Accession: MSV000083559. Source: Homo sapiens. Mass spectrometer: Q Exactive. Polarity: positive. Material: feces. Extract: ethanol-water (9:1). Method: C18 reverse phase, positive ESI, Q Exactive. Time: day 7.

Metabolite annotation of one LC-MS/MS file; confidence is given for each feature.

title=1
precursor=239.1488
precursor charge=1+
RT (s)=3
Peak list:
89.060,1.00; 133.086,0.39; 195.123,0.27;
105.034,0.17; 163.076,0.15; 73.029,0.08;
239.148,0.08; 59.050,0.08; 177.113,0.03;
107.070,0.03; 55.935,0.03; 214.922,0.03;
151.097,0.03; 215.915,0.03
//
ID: Composition C10H23O6+; not identified further. Likely class: Organooxygen compounds. Possibly formed in the source. (p = 1.00).
Peak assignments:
- m/z 239.148 C10H23O6+ precursor
- m/z 195.123 C8H19O5+ loss of C2H4O
- m/z 133.086 C6H13O3+ loss of C4H10O3
- m/z 105.034 C7H5O+ loss of C3H18O5
- m/z 89.060 C4H9O2+ loss of C6H14O4
- m/z 73.029 C3H5O2+ loss of C7H18O4
- m/z 59.050 C3H7O+ loss of C7H16O5

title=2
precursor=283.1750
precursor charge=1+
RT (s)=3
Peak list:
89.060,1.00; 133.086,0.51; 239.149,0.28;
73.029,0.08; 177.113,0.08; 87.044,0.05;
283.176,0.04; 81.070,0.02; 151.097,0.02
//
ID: Hexaethylene glycol, C12H26O7, [M+H]+, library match (level 2). SMILES OCCOCCOCCOCCOCCOCCO. Belongs to Organooxygen compounds.
Peak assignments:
- m/z 283.176 C12H27O7+ precursor
- m/z 239.149 C10H23O6+ loss of C2H4O
- m/z 177.113 C8H17O4+ loss of C4H10O3
- m/z 151.097 C6H15O4+ loss of C6H12O3
- m/z 133.086 C6H13O3+ loss of C6H14O4
- m/z 89.060 C4H9O2+ loss of C8H18O5
- m/z 87.044 C4H7O2+ loss of C8H20O5

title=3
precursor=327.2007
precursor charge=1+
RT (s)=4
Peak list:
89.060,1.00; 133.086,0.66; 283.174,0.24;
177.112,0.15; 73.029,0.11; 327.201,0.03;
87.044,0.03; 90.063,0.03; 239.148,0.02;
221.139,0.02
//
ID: Composition C14H31O8+; not identified further. Likely class: Organooxygen compounds. (p = 1.00).
Peak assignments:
- m/z 327.201 C14H31O8+ precursor
- m/z 283.174 C12H27O7+ loss of C2H4O
- m/z 177.112 C8H17O4+ loss of C6H14O4
- m/z 133.086 C6H13O3+ loss of C8H18O5
- m/z 89.060 C4H9O2+
- m/z 73.029 C3H5O2+

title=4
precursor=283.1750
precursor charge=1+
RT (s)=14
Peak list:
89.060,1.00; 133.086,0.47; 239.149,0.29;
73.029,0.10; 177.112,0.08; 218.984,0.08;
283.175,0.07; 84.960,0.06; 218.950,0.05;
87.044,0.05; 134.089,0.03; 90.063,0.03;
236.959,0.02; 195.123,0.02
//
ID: Level 2: Hexaethylene glycol | C12H26O7 | [M+H]+ | OCCOCCOCCOCCOCCOCCO No standard was run, so an isomer is possible. Compound class: Organooxygen compounds.
Peak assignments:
- m/z 283.175 C12H27O7+ precursor
- m/z 239.149 C10H23O6+ loss of C2H4O
- m/z 195.123 C8H19O5+ loss of C4H8O2
- m/z 177.112 C8H17O4+ loss of C4H10O3
- m/z 133.086 C6H13O3+ loss of C6H14O4
- m/z 89.060 C4H9O2+ loss of C8H18O5
- m/z 87.044 C4H7O2+ loss of C8H20O5

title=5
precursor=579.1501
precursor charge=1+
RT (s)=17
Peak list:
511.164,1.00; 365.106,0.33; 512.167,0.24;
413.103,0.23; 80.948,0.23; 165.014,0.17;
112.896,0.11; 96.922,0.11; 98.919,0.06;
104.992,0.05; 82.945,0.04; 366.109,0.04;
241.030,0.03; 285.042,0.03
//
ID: Unknown.

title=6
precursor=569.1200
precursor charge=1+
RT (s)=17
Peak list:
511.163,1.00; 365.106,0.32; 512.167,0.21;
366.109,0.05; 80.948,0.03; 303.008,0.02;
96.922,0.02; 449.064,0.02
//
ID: No annotation.

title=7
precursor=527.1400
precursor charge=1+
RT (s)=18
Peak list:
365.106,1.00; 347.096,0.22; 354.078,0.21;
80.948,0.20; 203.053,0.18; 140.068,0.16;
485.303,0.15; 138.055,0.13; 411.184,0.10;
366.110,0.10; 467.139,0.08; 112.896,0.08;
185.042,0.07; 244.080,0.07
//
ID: No annotation.

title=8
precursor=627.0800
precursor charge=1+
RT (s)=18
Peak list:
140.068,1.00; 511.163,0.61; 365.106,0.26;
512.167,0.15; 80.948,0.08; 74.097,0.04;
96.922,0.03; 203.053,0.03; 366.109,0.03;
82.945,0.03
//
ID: Unknown.

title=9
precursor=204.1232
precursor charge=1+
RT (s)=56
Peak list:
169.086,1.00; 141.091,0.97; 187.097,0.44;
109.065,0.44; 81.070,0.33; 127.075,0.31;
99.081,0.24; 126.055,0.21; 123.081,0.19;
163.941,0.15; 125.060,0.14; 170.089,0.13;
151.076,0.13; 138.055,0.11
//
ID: Composition C9H18NO4+; not identified further. (p = 1.00).
Peak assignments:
- m/z 187.097 C9H15O4+ loss of NH3
- m/z 169.086 C9H13O3+ loss of H2O + NH3
- m/z 151.076 C9H11O2+ loss of 2 H2O + NH3
- m/z 141.091 C8H13O2+ loss of CH5NO2
- m/z 127.075 C7H11O2+ loss of C2H7NO2
- m/z 125.060 C7H9O2+ loss of C2H9NO2
- m/z 123.081 C8H11O+ loss of CH7NO3
- m/z 109.065 C7H9O+ loss of C2H9NO3
- m/z 99.081 C6H11O+ loss of C3H7NO3
- m/z 81.070 C6H9+ loss of C3H9NO4

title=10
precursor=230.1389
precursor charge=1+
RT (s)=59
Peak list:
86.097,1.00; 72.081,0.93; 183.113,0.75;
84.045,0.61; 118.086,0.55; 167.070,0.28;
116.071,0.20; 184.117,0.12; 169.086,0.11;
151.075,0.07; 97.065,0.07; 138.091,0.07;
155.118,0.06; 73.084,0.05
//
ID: Likely formula C11H19NO4 ([M+H]+, ion C11H20NO4+). Likely class: Carboxylic acids and derivatives. (p = 0.94).
Peak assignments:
- m/z 169.086 C9H13O3+ loss of C2H7NO
- m/z 167.070 C9H11O3+ loss of C2H9NO
- m/z 151.075 C9H11O2+ loss of C2H9NO2
- m/z 138.091 C8H12NO+ loss of C3H8O3
- m/z 118.086 C5H12NO2+ loss of C6H8O2
- m/z 116.071 C5H10NO2+ loss of C6H10O2
- m/z 97.065 C6H9O+ loss of C5H11NO3
- m/z 86.097 C5H12N+ loss of C6H8O4
- m/z 84.045 C4H6NO+ loss of C7H14O3
- m/z 72.081 C4H10N+ loss of C7H10O4
Ranked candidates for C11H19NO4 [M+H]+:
- 3-methyl-2-(5-oxohexanoylamino)butanoic acid, CC(=O)CCCC(=O)NC(C(=O)O)C(C)C: 0.11
- none of these: 0.89

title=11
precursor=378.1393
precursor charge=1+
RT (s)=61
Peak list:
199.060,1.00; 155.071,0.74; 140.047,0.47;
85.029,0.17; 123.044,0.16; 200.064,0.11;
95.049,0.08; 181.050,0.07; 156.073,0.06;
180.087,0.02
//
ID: Glucosyringic acid, COc1cc(C(=O)O)cc(OC)c1OC1OC(CO)C(O)C(O)C1O or a close isomer (C15H20O10, [M+NH4]+). Likely class: Tannins. (p = 0.94).
Peak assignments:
- m/z 199.060 C9H11O5+ loss of C6H13NO5
- m/z 181.050 C9H9O4+ loss of C6H15NO6
- m/z 155.071 C8H11O3+
- m/z 140.047 C7H8O3+•
- m/z 123.044 C7H7O2+
- m/z 95.049 C6H7O+
- m/z 85.029 C4H5O2+
Ranked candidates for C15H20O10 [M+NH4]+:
- Glucosyringic acid, COc1cc(C(=O)O)cc(OC)c1OC1OC(CO)C(O)C(O)C1O: 0.40
- Benzoic acid + 1O, 2MeO, O-Hex, COc1cc(C(=O)OC2OC(CO)C(O)C(O)C2O)cc(OC)c1O: 0.12
- none of these: 0.48

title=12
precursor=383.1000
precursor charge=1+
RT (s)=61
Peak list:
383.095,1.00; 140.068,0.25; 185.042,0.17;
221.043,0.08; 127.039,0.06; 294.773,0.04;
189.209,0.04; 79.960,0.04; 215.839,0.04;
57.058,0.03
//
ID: No annotation.

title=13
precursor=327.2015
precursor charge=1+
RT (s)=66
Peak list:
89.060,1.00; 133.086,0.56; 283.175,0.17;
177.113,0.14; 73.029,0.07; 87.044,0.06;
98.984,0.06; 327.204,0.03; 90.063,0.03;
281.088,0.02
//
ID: Composition C14H31O8+; not identified further. Likely class: Organooxygen compounds. (p = 1.00).
Peak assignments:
- m/z 327.204 C14H31O8+ precursor
- m/z 283.175 C12H27O7+ loss of C2H4O
- m/z 177.113 C8H17O4+ loss of C6H14O4
- m/z 133.086 C6H13O3+ loss of C8H18O5
- m/z 89.060 C4H9O2+
- m/z 87.044 C4H7O2+
- m/z 73.029 C3H5O2+

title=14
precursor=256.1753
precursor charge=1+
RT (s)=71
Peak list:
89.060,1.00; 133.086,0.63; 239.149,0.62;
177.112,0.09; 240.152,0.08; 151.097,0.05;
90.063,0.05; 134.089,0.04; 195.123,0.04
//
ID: C10H22O6, seen as [M+NH4]+; assigned to pentaethylene glycol, OCCOCCOCCOCCOCCO. Likely class: Organooxygen compounds. (p = 0.91).
Peak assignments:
- m/z 239.149 C10H23O6+ loss of NH3
- m/z 177.112 C8H17O4+ loss of C2H9NO2
- m/z 151.097 C6H15O4+ loss of C4H11NO2
- m/z 133.086 C6H13O3+ loss of C4H13NO3
- m/z 89.060 C4H9O2+ loss of C6H17NO4
Ranked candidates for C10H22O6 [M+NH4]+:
- pentaethylene glycol, OCCOCCOCCOCCOCCO: 0.91
- none of these: 0.09

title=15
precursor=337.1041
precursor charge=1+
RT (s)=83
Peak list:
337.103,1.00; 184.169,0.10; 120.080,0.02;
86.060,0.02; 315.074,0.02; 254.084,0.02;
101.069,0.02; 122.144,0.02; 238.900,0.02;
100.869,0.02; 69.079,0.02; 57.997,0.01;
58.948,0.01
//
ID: Unknown.

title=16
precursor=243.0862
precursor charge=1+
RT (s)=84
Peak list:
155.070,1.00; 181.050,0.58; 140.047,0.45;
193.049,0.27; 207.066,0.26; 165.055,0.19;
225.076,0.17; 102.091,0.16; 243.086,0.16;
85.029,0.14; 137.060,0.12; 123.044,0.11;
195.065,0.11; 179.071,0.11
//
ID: Likely formula C11H14O6 ([M+H]+, ion C11H15O6+). Likely class: Organooxygen compounds. (p = 0.97).
Peak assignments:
- m/z 243.086 C11H15O6+ precursor
- m/z 225.076 C11H13O5+ loss of H2O
- m/z 207.066 C11H11O4+ loss of 2 H2O
- m/z 195.065 C10H11O4+ loss of CH4O2
- m/z 193.049 C10H9O4+ loss of CH6O2
- m/z 181.050 C9H9O4+ loss of C2H6O2
- m/z 179.071 C10H11O3+ loss of CH2O2 + H2O
- m/z 165.055 C9H9O3+ loss of C2H6O3
- m/z 155.070 C8H11O3+ loss of C3H4O3
- m/z 140.047 C7H8O3+•
- m/z 137.060 C8H9O2+ loss of C3H6O4
- m/z 123.044 C7H7O2+ loss of C4H8O4
- m/z 85.029 C4H5O2+ loss of C7H10O4
Ranked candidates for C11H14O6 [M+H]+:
- 2,3-dihydroxy-1-(4-hydroxy-3,5-dimethoxyphenyl)propan-1-one, COc1cc(C(=O)C(O)CO)cc(OC)c1O: 0.48
- methyl 2-hydroxy-2-(4-hydroxy-3,5-dimethoxyphenyl)acetate, COC(=O)C(O)c1cc(OC)c(O)c(OC)c1: 0.04
- none of these: 0.48

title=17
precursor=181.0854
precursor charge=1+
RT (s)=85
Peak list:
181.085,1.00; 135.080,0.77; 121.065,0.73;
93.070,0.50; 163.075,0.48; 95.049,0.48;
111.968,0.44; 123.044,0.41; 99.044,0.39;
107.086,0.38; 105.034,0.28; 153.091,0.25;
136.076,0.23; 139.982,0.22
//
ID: Composition C10H13O3+; not identified further. (p = 1.00).
Peak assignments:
- m/z 181.085 C10H13O3+ precursor
- m/z 163.075 C10H11O2+ loss of H2O
- m/z 153.091 C9H13O2+ loss of CO
- m/z 135.080 C9H11O+ loss of CH2O2
- m/z 123.044 C7H7O2+ loss of C3H6O
- m/z 121.065 C8H9O+ loss of C2H4O2
- m/z 107.086 C8H11+ loss of C2H2O3
- m/z 105.034 C7H5O+ loss of C3H8O2
- m/z 99.044 C5H7O2+ loss of C5H6O
- m/z 95.049 C6H7O+ loss of C4H6O2
- m/z 93.070 C7H9+ loss of C3H4O3

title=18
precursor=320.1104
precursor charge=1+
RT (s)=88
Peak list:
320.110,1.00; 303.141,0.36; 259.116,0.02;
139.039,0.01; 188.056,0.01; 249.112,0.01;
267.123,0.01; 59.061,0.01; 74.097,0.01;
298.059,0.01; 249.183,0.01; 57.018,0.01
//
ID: Unknown.

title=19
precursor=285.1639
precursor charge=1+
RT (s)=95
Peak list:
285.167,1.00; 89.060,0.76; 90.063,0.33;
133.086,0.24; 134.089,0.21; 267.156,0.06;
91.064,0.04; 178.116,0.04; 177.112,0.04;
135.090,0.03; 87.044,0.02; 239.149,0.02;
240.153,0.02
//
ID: Unknown.

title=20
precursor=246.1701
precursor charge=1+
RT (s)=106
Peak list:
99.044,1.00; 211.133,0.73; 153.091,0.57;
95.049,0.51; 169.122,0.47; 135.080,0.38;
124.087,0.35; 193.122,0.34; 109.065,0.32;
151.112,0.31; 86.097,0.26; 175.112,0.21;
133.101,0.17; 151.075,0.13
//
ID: Composition C12H24NO4+; not identified further. (p = 1.00).
Peak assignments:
- m/z 211.133 C12H19O3+ loss of H2O + NH3
- m/z 193.122 C12H17O2+ loss of 2 H2O + NH3
- m/z 175.112 C12H15O+ loss of H9NO3
- m/z 169.122 C10H17O2+ loss of C2H7NO2
- m/z 153.091 C9H13O2+ loss of C3H11NO2
- m/z 151.112 C10H15O+ loss of C2H9NO3
- m/z 151.075 C9H11O2+ loss of C3H13NO2
- m/z 135.080 C9H11O+ loss of C3H13NO3
- m/z 133.101 C10H13+ loss of C2H11NO4
- m/z 109.065 C7H9O+ loss of C5H15NO3
- m/z 99.044 C5H7O2+ loss of C7H17NO2
- m/z 95.049 C6H7O+ loss of C6H17NO3

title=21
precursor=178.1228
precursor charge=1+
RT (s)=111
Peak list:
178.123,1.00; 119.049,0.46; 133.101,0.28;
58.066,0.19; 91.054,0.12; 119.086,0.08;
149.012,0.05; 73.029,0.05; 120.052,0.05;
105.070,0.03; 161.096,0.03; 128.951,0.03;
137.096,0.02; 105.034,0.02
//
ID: Composition C11H16NO+; not identified further. (p = 1.00).
Peak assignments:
- m/z 178.123 C11H16NO+ precursor
- m/z 161.096 C11H13O+ loss of NH3
- m/z 137.096 C9H13O+ loss of C2H3N
- m/z 133.101 C10H13+ loss of CH3NO
- m/z 119.086 C9H11+ loss of C2H5NO
- m/z 119.049 C8H7O+ loss of C3H9N
- m/z 105.070 C8H9+ loss of C3H7NO
- m/z 105.034 C7H5O+ loss of C4H11N
- m/z 91.054 C7H7+ loss of C4H9NO
- m/z 58.066 C3H8N+ loss of C8H8O
Ranked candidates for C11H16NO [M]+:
- (3-formylphenyl)methyl-trimethylazanium, C[N+](C)(C)Cc1cccc(C=O)c1: 0.08
- (2-formylphenyl)methyl-trimethylazanium, C[N+](C)(C)Cc1ccccc1C=O: 0.05
- none of these: 0.87

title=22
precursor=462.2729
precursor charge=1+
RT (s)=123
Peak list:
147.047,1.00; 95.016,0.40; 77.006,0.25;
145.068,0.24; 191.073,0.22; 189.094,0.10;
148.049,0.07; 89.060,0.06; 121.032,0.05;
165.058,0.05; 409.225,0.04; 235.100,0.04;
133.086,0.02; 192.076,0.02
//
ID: No confident match or formula.

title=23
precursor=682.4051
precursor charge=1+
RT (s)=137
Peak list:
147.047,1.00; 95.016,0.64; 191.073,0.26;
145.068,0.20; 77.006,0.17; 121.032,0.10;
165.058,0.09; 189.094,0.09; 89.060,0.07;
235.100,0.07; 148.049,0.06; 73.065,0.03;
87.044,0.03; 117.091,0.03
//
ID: Unknown.

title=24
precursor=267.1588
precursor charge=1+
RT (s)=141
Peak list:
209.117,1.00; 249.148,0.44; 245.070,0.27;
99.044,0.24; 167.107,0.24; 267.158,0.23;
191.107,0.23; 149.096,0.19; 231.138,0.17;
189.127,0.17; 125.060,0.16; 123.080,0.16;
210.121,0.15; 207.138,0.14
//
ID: Composition C15H23O4+; not identified further. (p = 1.00).
Peak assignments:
- m/z 267.158 C15H23O4+ precursor
- m/z 249.148 C15H21O3+ loss of H2O
- m/z 231.138 C15H19O2+ loss of 2 H2O
- m/z 209.117 C12H17O3+ loss of C3H6O
- m/z 207.138 C13H19O2+ loss of C2H4O2
- m/z 191.107 C12H15O2+ loss of C3H8O2
- m/z 189.127 C13H17O+ loss of C2H6O3
- m/z 167.107 C10H15O2+ loss of C5H8O2
- m/z 149.096 C10H13O+ loss of C5H10O3
- m/z 125.060 C7H9O2+ loss of C8H14O2
- m/z 123.080 C8H11O+ loss of C7H12O3
- m/z 99.044 C5H7O2+ loss of C10H16O2

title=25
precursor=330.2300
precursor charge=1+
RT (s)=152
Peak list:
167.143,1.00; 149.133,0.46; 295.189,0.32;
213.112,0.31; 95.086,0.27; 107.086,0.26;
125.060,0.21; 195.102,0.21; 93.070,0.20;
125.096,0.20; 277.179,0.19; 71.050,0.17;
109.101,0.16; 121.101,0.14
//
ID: Likely formula C17H28O5 ([M+NH4]+, ion C17H32NO5+). (p = 0.94).
Peak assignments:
- m/z 295.189 C17H27O4+ loss of H2O + NH3
- m/z 277.179 C17H25O3+ loss of 2 H2O + NH3
- m/z 213.112 C11H17O4+ loss of C6H15NO
- m/z 167.143 C11H19O+ loss of C6H13NO4
- m/z 149.133 C11H17+ loss of C6H15NO5
- m/z 125.096 C8H13O+
- m/z 125.060 C7H9O2+
- m/z 121.101 C9H13+
- m/z 109.101 C8H13+
- m/z 107.086 C8H11+
- m/z 95.086 C7H11+
- m/z 93.070 C7H9+
- m/z 71.050 C4H7O+

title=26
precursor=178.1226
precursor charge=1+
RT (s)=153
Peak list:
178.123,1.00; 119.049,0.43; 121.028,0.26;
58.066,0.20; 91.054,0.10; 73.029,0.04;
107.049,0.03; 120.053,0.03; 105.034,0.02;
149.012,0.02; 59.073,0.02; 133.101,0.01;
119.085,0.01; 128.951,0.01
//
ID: Composition C11H16NO+; not identified further. (p = 1.00).
Peak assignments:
- m/z 178.123 C11H16NO+ precursor
- m/z 119.049 C8H7O+ loss of C3H9N
- m/z 107.049 C7H7O+ loss of C4H9N
- m/z 105.034 C7H5O+ loss of C4H11N
- m/z 91.054 C7H7+ loss of C4H9NO
- m/z 58.066 C3H8N+ loss of C8H8O
Ranked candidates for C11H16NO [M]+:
- trimethyl(phenacyl)azanium, C[N+](C)(C)CC(=O)c1ccccc1: 0.23
- (2-formylphenyl)methyl-trimethylazanium, C[N+](C)(C)Cc1ccccc1C=O: 0.06
- (3-formylphenyl)methyl-trimethylazanium, C[N+](C)(C)Cc1cccc(C=O)c1: 0.05
- none of these: 0.66

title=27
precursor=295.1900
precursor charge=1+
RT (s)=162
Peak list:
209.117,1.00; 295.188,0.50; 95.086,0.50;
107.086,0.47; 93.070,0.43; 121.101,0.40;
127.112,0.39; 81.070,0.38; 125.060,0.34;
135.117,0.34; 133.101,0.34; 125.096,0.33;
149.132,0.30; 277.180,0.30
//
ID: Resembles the [M+H-H2O]+ spectrum of FA 18:3;O2 (m/z 293.2111); the precursor differs by +O -CH2. Ion formula C17H27O4+. Treat the relationship as a lead only.
Peak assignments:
- m/z 295.188 C17H27O4+ precursor
- m/z 277.180 C17H25O3+ loss of H2O
- m/z 135.117 C10H15+ loss of C7H12O4
- m/z 133.101 C10H13+ loss of C7H14O4
- m/z 125.096 C8H13O+ loss of C9H14O3
- m/z 125.060 C7H9O2+ loss of C10H18O2
- m/z 121.101 C9H13+ loss of C8H14O4
- m/z 107.086 C8H11+ loss of C9H16O4
- m/z 95.086 C7H11+
- m/z 93.070 C7H9+
- m/z 81.070 C6H9+

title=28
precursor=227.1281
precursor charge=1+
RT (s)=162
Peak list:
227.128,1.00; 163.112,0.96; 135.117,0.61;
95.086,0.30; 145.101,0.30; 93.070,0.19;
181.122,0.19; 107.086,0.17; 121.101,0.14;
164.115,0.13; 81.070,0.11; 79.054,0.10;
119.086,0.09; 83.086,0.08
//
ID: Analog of Dodecanedioic acid (O=C(O)CCCCCCCCCCC(=O)O); mass difference -4.0313, -H4. That gives C12H18O4 ([M+H]+). The formula is firmer than the structure.
Peak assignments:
- m/z 227.128 C12H19O4+ precursor
- m/z 181.122 C11H17O2+ loss of CH2O2
- m/z 163.112 C11H15O+ loss of CH2O2 + H2O
- m/z 145.101 C11H13+ loss of CH6O4
- m/z 135.117 C10H15+ loss of C2H4O4
- m/z 121.101 C9H13+ loss of C3H6O4
- m/z 119.086 C9H11+ loss of C3H8O4
- m/z 107.086 C8H11+ loss of C4H8O4
- m/z 95.086 C7H11+ loss of C5H8O4
- m/z 93.070 C7H9+ loss of C5H10O4
- m/z 83.086 C6H11+ loss of C6H8O4
- m/z 81.070 C6H9+ loss of C6H10O4
- m/z 79.054 C6H7+ loss of C6H12O4

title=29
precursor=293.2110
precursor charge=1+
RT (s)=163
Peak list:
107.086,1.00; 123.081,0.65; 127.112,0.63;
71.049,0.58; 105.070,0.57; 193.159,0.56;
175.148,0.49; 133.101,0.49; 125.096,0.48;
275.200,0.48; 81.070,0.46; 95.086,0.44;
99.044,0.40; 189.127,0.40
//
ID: Composition C18H29O3+; not identified further. (p = 1.00).
Peak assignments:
- m/z 275.200 C18H27O2+ loss of H2O
- m/z 193.159 C13H21O+ loss of C5H8O2
- m/z 189.127 C13H17O+ loss of C5H12O2
- m/z 175.148 C13H19+ loss of C5H10O3
- m/z 133.101 C10H13+ loss of C8H16O3
- m/z 127.112 C8H15O+ loss of C10H14O2
- m/z 125.096 C8H13O+ loss of C10H16O2
- m/z 123.081 C8H11O+ loss of C10H18O2
- m/z 107.086 C8H11+ loss of C10H18O3
- m/z 105.070 C8H9+ loss of C10H20O3
- m/z 99.044 C5H7O2+ loss of C13H22O
- m/z 95.086 C7H11+ loss of C11H18O3
- m/z 81.070 C6H9+
- m/z 71.049 C4H7O+

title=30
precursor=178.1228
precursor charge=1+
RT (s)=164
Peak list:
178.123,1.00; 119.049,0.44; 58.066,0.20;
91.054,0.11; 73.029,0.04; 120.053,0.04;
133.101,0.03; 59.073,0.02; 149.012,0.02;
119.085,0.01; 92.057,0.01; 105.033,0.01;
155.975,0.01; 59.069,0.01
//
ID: Composition C11H16NO+; not identified further. (p = 1.00).
Peak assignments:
- m/z 178.123 C11H16NO+ precursor
- m/z 133.101 C10H13+ loss of CH3NO
- m/z 119.049 C8H7O+ loss of C3H9N
- m/z 91.054 C7H7+ loss of C4H9NO
- m/z 58.066 C3H8N+ loss of C8H8O
Ranked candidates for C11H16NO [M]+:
- (2-formylphenyl)methyl-trimethylazanium, C[N+](C)(C)Cc1ccccc1C=O: 0.16
- trimethyl(phenacyl)azanium, C[N+](C)(C)CC(=O)c1ccccc1: 0.09
- (3-formylphenyl)methyl-trimethylazanium, C[N+](C)(C)Cc1cccc(C=O)c1: 0.06
- none of these: 0.69
